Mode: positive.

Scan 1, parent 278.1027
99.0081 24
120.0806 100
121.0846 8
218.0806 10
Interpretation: C14H16NO5+; most likely C14H15NO5 as [M+H]+. No structure assigned. Likely class: Carboxylic acids and derivatives. Confidence 0.97. RT 4.5 min.
Ranked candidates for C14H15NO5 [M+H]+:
COC(=O)C(Cc1ccccc1)NC(=O)C=CC(=O)O, p=0.46
COC(=O)C=CC(=O)NC(Cc1ccccc1)C(=O)O (in silico), p=0.04
other, p=0.50

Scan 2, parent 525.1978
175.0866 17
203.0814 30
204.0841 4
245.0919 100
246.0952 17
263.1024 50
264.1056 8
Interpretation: Ion formula C26H29N4O8+; adduct and structure open. Confidence 1.00. RT 2.0 min.

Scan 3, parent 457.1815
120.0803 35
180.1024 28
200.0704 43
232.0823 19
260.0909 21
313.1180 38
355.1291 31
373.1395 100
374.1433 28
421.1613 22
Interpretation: C20H29N2O10+; most likely C20H28N2O10 as [M+H]+. No structure assigned. Confidence 0.96. RT 3.2 min.
Ranked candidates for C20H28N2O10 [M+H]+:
COC(=O)C(Cc1ccccc1)NC(=O)C(CC(=O)O)NCC(=O)C(O)C(O)C(O)CO (in silico), p=0.17
COC(=O)C(Cc1ccccc1)NC(=O)C(N)CC(=O)OC(C=O)C(O)C(O)C(O)CO, p=0.05
COC(=O)C(Cc1ccccc1)NC(=O)C(N)CC(=O)OCC(=O)C(O)C(O)C(O)CO, p=0.03
other, p=0.75

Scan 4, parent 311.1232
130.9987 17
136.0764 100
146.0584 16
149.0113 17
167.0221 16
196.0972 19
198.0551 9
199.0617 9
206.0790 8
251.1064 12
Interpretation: C14H19N2O6+; most likely C14H18N2O6 as [M+H]+. No structure assigned. Confidence 0.98. RT 1.6 min.
Ranked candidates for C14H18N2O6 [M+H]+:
tyrosylglutamic acid, NC(Cc1ccc(O)cc1)C(=O)NC(CCC(=O)O)C(=O)O, p=0.29
COC(=O)C(Cc1ccc(O)cc1)NC(=O)C(N)CC(=O)O, p=0.17
COC(=O)C(Cc1cccc(O)c1)NC(=O)C(N)CC(=O)O, p=0.12
COC(=O)C(Cc1ccccc1O)NC(=O)C(N)CC(=O)O, p=0.06
other, p=0.36

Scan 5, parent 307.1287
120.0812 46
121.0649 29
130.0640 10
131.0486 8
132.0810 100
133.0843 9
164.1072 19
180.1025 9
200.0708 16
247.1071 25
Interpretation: C15H19N2O5+; most likely C15H18N2O5 as [M+H]+. No structure assigned. Confidence 0.98. RT 3.6 min.

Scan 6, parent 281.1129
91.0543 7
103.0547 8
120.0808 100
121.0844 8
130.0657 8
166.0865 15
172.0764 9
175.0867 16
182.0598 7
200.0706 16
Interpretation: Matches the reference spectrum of Asp-Phe. Formula C13H16N2O5, ion [M+H]+, structure NC(CC(=O)O)C(O)=NC(Cc1ccccc1)C(=O)O. A positional isomer or stereoisomer could give the same spectrum. RT 1.0 min.

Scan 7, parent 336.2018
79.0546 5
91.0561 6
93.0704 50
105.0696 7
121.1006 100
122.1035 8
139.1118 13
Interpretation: C15H30NO7+; most likely C15H26O7 as [M+NH4]+. No structure assigned. Confidence 0.94. RT 4.6 min.

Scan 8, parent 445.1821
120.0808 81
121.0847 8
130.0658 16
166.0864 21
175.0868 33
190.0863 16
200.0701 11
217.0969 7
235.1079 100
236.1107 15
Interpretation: C19H29N2O10+; most likely C19H28N2O10 as [M+H]+. No structure assigned. Confidence 0.97. RT 0.8 min.
Ranked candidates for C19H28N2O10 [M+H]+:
NC(CC(=O)O)C(=O)NC(Cc1ccccc1)C(=O)OCC(O)C(O)C(O)C(O)CO (in silico), p=0.20
other, p=0.80

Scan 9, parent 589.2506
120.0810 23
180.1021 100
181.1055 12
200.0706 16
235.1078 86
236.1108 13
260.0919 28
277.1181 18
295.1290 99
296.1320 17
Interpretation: Ion formula C28H37N4O10+; adduct and structure open. Confidence 1.00. RT 2.8 min.

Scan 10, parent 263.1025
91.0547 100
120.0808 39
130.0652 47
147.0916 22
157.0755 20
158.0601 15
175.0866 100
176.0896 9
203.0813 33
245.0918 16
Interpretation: Ion formula C13H15N2O4+; adduct and structure open. Confidence 1.00. RT 2.0 min.

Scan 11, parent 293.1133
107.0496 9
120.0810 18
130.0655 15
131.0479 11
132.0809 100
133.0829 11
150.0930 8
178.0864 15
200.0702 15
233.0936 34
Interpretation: C14H17N2O5+; most likely C14H16N2O5 as [M+H]+. No structure assigned. Confidence 0.93. RT 1.6 min.

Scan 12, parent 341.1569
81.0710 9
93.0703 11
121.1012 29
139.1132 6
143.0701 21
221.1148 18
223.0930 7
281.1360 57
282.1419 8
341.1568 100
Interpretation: C15H26NaO7+; most likely C15H26O7 as [M+Na]+. No structure assigned. Confidence 0.96. RT 4.6 min.

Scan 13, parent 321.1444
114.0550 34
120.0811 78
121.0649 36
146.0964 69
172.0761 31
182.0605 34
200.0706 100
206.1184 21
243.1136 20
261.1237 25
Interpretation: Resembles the [M+H]+ spectrum of Aspartame (COC(=O)C(Cc1ccccc1)NC(=O)C(N)CC(=O)O, m/z 295.1288); the precursor differs by +C2H2. So [M+H]+ of C16H20N2O5. Most simply C2H2 more (two carbons and a double bond), position undetermined. Treat the relationship as a lead only. RT 3.9 min.

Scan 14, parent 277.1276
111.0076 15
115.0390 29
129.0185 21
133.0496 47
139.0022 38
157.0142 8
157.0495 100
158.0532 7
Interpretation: [M+H]+, C12H20O7, CCOC(=O)CC(O)(CC(=O)OCC)C(=O)OCC, Triethyl citrate [level 2]. RT 4.8 min.

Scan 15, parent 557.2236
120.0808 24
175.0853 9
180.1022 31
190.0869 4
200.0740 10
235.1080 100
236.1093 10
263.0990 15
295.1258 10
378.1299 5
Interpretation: C27H33N4O9+; most likely C27H32N4O9 as [M+H]+. No structure assigned. Confidence 0.99. RT 4.5 min.
Ranked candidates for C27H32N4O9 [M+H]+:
COC(=O)C(Cc1ccccc1)NC(=O)C(CC(=O)O)NC(=O)C(Cc1ccccc1)NC(=O)C(N)CC(=O)O (in silico), p=0.15
other, p=0.85

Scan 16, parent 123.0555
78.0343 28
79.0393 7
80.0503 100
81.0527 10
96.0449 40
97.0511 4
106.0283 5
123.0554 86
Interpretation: Best structure, with high confidence: Nicotinamide, NC(=O)c1cccnc1 (C6H6N2O, [M+H]+). Confidence 0.91. RT 0.3 min.
Ranked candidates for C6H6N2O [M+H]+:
Nicotinamide, NC(=O)c1cccnc1, p=0.91
other, p=0.09

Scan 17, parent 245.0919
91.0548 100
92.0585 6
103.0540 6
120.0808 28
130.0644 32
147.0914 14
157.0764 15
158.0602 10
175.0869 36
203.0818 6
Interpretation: Ion formula C13H13N2O3+; adduct and structure open. Confidence 0.99. RT 2.0 min.

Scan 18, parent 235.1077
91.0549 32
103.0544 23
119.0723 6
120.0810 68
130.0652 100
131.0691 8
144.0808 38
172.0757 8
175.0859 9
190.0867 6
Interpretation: Ion formula C12H15N2O3+; adduct and structure open. Confidence 0.99. RT 2.8 min.

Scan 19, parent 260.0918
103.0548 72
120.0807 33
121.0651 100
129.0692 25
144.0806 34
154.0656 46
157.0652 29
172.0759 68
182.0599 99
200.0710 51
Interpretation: Ion formula C14H14NO4+; adduct and structure open. Confidence 1.00. RT 2.8 min.

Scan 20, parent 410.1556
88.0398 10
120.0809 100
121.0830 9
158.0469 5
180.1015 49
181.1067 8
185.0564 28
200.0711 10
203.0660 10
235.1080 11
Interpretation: C18H24N3O8+; most likely C18H23N3O8 as [M+H]+. No structure assigned. Confidence 0.99. RT 3.3 min.
Ranked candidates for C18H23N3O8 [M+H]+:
COC(=O)C(Cc1ccccc1)NC(=O)C(CC(=O)O)NC(=O)C(N)CC(=O)O (in silico), p=0.23
other, p=0.77

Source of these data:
Source given for the study: food metagenome
Acquired on: maXis
Sample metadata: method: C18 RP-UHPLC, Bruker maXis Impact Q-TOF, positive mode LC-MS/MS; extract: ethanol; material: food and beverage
Title: Global Foodomics dataset 3500
Keywords: food
MassIVE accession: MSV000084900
